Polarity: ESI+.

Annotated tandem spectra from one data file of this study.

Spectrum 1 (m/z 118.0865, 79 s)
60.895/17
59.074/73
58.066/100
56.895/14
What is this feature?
Ion formula C5H12NO2+; adduct and structure open. Confidence 1.00.

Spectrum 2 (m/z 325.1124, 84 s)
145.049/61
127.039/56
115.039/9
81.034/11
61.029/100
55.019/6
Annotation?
Ion formula C12H21O10+; adduct and structure open. Confidence 1.00.

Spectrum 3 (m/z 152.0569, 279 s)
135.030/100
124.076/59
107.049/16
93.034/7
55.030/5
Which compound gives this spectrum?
Ion formula C5H6N5O+; adduct and structure open. Confidence 1.00.

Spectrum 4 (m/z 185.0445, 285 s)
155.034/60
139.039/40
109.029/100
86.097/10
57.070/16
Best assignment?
Fragments: 155.034 C7H7O4+, 139.039 C7H7O3+, 109.029 C6H5O2+. Ion formula C8H9O5+; adduct and structure open. Confidence 0.96.

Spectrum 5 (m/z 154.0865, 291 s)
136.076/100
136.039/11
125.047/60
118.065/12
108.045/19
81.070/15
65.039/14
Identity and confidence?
C8H12NO2+; most likely C8H11NO2 as [M+H]+. No structure assigned. Confidence 0.95.
Candidates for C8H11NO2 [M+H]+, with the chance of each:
  4-Deoxypyridoxine, Cc1ncc(CO)c(C)c1O, p=0.13
  other, p=0.87

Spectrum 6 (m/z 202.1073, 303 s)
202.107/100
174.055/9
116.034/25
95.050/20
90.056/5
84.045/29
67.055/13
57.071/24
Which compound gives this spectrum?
Ion formula C9H16NO4+; adduct and structure open. Another ion of the same compound would help confirm this. Confidence 0.92.

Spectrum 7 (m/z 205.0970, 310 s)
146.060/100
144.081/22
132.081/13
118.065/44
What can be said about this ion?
Ion formula C11H13N2O2+; adduct and structure open. Confidence 0.98.
Candidates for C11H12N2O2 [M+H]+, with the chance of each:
  Tryptophan, NC(Cc1c[nH]c2ccccc12)C(=O)O, p=0.14
  other, p=0.86

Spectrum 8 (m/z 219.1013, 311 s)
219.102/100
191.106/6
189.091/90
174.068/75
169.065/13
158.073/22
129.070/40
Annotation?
Main product ions: 189.091 C12H13O2+, 169.065 C12H9O+, 129.070 C10H9+. Ion formula C13H15O3+; adduct and structure open. Confidence 1.00.
